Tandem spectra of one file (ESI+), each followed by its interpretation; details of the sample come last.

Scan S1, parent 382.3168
57.0708 : 40 <C4H9+>, 71.0863 : 248 <C5H11+>, 85.1018 : 208 <C6H13+>, 89.0603 : 1000 <C4H9O2+>, 127.1484 : 50 <C9H19+>, 133.0860 : 804 <C6H13O3+>, 151.0966 : 77 <C6H15O4+>, 171.1744 : 53 <C11H23O+>, 177.1122 : 185 <C8H17O4+>, 195.1228 : 57 <C8H19O5+>, 215.2007 : 97, 239.1489 : 484 <C10H23O6+>, 365.2899 : 278 <C19H41O6+ (loss of NH3)>
Call: Ion C19H44NO6+, likely [M+NH4]+ of C19H40O6; structure open. Class: Organooxygen compounds. Confidence 0.99. RT 44.4 min.
Possible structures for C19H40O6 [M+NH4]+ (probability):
0.30 3,6,9,12,15-Pentaoxatetracosan-1-ol, CCCCCCCCCOCCOCCOCCOCCOCCO
0.05 CC(C)CCCCCCOCCOCCOCCOCCOCCO
0.03 CCCCCC(C)CCOCCOCCOCCOCCOCCO
0.62 not listed

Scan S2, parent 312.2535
67.0550 : 329 <C5H7+>, 81.0705 : 422 <C6H9+>, 91.0547 : 1000 <C7H7+>, 93.0704 : 188 <C7H9+>, 95.0860 : 127 <C7H11+>, 107.0859 : 133 <C8H11+>, 109.1015 : 146 <C8H13+>, 121.1014 : 152 <C9H13+>, 123.1171 : 500 <C9H15+>, 147.1169 : 121 <C11H15+>, 149.0234 : 504, 149.1325 : 138 <C11H17+>, 163.1481 : 210 <C12H19+>, 207.1380 : 237, 217.1951 : 255 <C16H25+ (loss of C2H9NO3)>, 241.1950 : 183 <C18H25+ (loss of H9NO3)>, 259.2056 : 196 <C18H27O+ (loss of 2 H2O + NH3)>, 277.2161 : 687 <C18H29O2+ (loss of H2O + NH3)>
Call: Ion formula C18H34NO3+; adduct and structure open. Confidence 1.00. RT 44.5 min.

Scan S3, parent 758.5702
86.0970 : 49 <C5H12N+>, 114.1281 : 113 <C7H16N+>, 184.0734 : 1000 <C5H15NO4P+>, 283.2267 : 119 <C17H31O3+>, 299.2332 : 77
Call: [M+H]+ of PC 34:2, C42H80NO8P (rule-based lipid annotation). RT 44.5 min.

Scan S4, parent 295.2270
67.0550 : 385 <C5H7+>, 81.0705 : 492 <C6H9+>, 93.0704 : 387 <C7H9+>, 95.0860 : 231 <C7H11+>, 107.0859 : 226 <C8H11+>, 109.1016 : 202 <C8H13+>, 121.1015 : 296 <C9H13+>, 123.1171 : 372 <C9H15+>, 133.1013 : 181 <C10H13+>, 147.1169 : 200 <C11H15+>, 149.1326 : 214 <C11H17+>, 157.0496 : 455, 163.1482 : 321 <C12H19+>, 207.1380 : 276 <C13H19O2+ (loss of C5H12O)>, 217.1951 : 346 <C16H25+ (loss of C2H6O3)>, 241.1951 : 230 <C18H25+ (loss of 3 H2O)>, 259.2057 : 280 <C18H27O+ (loss of 2 H2O)>, 277.2162 : 1000 <C18H29O2+ (loss of H2O)>
Call: Ion formula C18H31O3+; adduct and structure open. Confidence 1.00. RT 44.8 min.

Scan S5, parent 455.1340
151.0754 : 354 <C9H11O2+>, 178.0625 : 790 <C10H10O3+•>, 179.0704 : 1000 <C10H11O3+>, 199.1694 : 889, 229.0860 : 457 <C14H13O3+>, 257.0808 : 495 <C15H13O4+>, 259.0966 : 304 <C15H15O4+>, 271.0964 : 322 <C16H15O4+>, 277.0708 : 653 <C14H13O6+>, 287.0914 : 404 <C16H15O5+>, 289.1071 : 290 <C16H17O5+>, 299.0914 : 437 <C17H15O5+>, 315.0863 : 562 <C17H15O6+>, 316.0941 : 245 <C17H16O6+•>, 317.1019 : 244 <C17H17O6+>, 321.0055 : 429, 437.1233 : 254 <C24H21O8+ (loss of H2O)>, 455.1339 : 566 <precursor>
Call: Ion formula C24H23O9+; adduct and structure open. Confidence 0.97. RT 44.6 min.

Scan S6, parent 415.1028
124.0521 : 178 <C7H8O2+•>, 125.0599 : 376 <C7H9O2+>, 139.0390 : 502 <C7H7O3+>, 231.0652 : 162 <C13H11O4+>, 247.0601 : 172 <C13H11O5+>, 259.0601 : 514 <C14H11O5+>, 277.0706 : 1000 <C14H13O6+>, 303.9990 : 160, 304.9951 : 247, 305.0654 : 130, 321.0056 : 131, 322.0088 : 293, 323.0063 : 136, 323.0912 : 125, 350.0065 : 212, 350.9991 : 147, 369.0968 : 128 <C20H17O7+ (loss of CH2O2)>, 387.1074 : 152 <C20H19O8+ (loss of CO)>
Call: Ion C21H19O9+, likely [M+H]+ of C21H18O9; structure open. Confidence 0.93. RT 44.7 min.

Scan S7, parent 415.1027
123.0444 : 116 <C7H7O2+>, 124.0522 : 185 <C7H8O2+•>, 125.0600 : 348 <C7H9O2+>, 139.0391 : 401 <C7H7O3+>, 231.0653 : 135 <C13H11O4+>, 247.0602 : 151 <C13H11O5+>, 249.0757 : 108 <C13H13O5+>, 259.0603 : 520 <C14H11O5+>, 277.0708 : 1000 <C14H13O6+>, 278.0778 : 110, 304.9953 : 156, 305.0655 : 95 <C15H13O7+>, 322.0088 : 215, 323.0915 : 102 <C19H15O5+ (loss of C2H4O4)>, 350.0060 : 112, 351.0001 : 94, 369.0973 : 112 <C20H17O7+ (loss of CH2O2)>, 387.1075 : 151 <C20H19O8+ (loss of CO)>
Call: Ion formula C21H19O9+; adduct and structure open. Confidence 0.99. RT 44.4 min.

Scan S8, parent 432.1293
124.0521 : 67, 125.0599 : 136 <C7H9O2+>, 139.0391 : 121 <C7H7O3+>, 141.0547 : 84 <C7H9O3+>, 231.0653 : 52 <C13H11O4+>, 247.0602 : 87 <C13H11O5+>, 259.0602 : 287 <C14H11O5+>, 277.0707 : 1000 <C14H13O6+>, 278.0775 : 79, 359.1124 : 73 <C19H19O7+ (loss of C2H3NO2)>, 369.0969 : 44 <C20H17O7+ (loss of CH5NO2)>, 387.1075 : 236 <C20H19O8+ (loss of CH3NO)>, 397.0923 : 42 <C21H17O8+ (loss of H2O + NH3)>, 415.1024 : 292 <C21H19O9+ (loss of NH3)>
Call: Ion C21H22NO9+, likely [M+NH4]+ of C21H18O9; structure open. Confidence 0.98. RT 44.5 min.

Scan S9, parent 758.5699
86.0970 : 50 <C5H12N+>, 114.1281 : 102 <C7H16N+>, 184.0734 : 1000 <C5H15NO4P+>, 283.2267 : 109 <C17H31O3+>, 299.2331 : 79
Call: phosphatidylcholine; PC 34:2; C42H80NO8P; [M+H]+. RT 44.8 min.

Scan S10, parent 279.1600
57.0707 : 111 <C4H9+>, 95.0496 : 48 <C6H7O+>, 123.0443 : 109 <C7H7O2+>, 124.0476 : 79, 124.0520 : 175 <C7H8O2+•>, 125.0554 : 123, 125.0599 : 101 <C7H9O2+>, 126.0632 : 72, 139.0390 : 90 <C7H7O3+>, 140.0469 : 56, 141.0546 : 211 <C7H9O3+>, 149.0233 : 1000 <C8H5O3+>, 155.0339 : 93 <C7H7O4+>, 158.0529 : 45, 232.0686 : 50, 260.0634 : 262, 261.0654 : 56
Call: Ion C16H23O4+, likely [M+H]+ of C16H22O4; structure open. Class: Benzene and substituted derivatives. Confidence 0.98. RT 44.5 min.

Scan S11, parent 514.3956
57.0708 : 43 <C4H9+>, 71.0863 : 224 <C5H11+>, 73.0656 : 47 <C4H9O+>, 85.1018 : 193 <C6H13+>, 87.0447 : 46 <C4H7O2+>, 89.0603 : 1000 <C4H9O2+>, 117.0913 : 76 <C6H13O2+>, 127.1483 : 64 <C9H19+>, 133.0861 : 793 <C6H13O3+>, 171.1745 : 61 <C11H23O+>, 177.1123 : 279 <C8H17O4+>, 215.2007 : 118 <C13H27O2+>, 221.1383 : 40 <C10H21O5+>, 259.2268 : 57 <C15H31O3+>, 371.2275 : 67 <C16H35O9+>, 497.3687 : 52 <C25H53O9+ (loss of NH3)>
Call: Ion C25H56NO9+, likely [M+NH4]+ of C25H52O9; structure open. Class: Organooxygen compounds. Confidence 0.94. RT 44.4 min.
Possible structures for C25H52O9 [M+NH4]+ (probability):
0.46 CCCCCCCCCOCCOCCOCCOCCOCCOCCOCCOCCO
0.03 CC(C)CCCCCCOCCOCCOCCOCCOCCOCCOCCOCCO (in silico)
0.51 not listed

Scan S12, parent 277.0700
67.0550 : 101 <C5H7+>, 81.0705 : 112 <C6H9+>, 95.0497 : 232 <C6H7O+>, 121.1015 : 94, 123.0443 : 513 <C7H7O2+>, 123.1171 : 183, 124.0521 : 797 <C7H8O2+•>, 125.0599 : 490 <C7H9O2+>, 151.0390 : 126 <C8H7O3+>, 155.0340 : 160 <C7H7O4+>, 157.0496 : 288 <C7H9O4+>, 207.1381 : 167, 217.1952 : 185, 231.0653 : 173 <C13H11O4+ (loss of CH2O2)>, 241.1951 : 130, 259.0602 : 1000 <C14H11O5+ (loss of H2O)>, 259.2057 : 161, 277.0707 : 648 <precursor>
Call: Ion formula C14H13O6+; adduct and structure open. Confidence 1.00. RT 44.6 min.

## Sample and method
Species: Aspergillus nidulans
Mass spectrometer: Q Exactive
Study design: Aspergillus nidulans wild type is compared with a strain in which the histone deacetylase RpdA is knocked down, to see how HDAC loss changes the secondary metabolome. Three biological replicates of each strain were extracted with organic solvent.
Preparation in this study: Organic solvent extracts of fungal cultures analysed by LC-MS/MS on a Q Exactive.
This injection: strain: FGSC A4; extract: organic solvent extract; genotype: rpdA knockdown
Data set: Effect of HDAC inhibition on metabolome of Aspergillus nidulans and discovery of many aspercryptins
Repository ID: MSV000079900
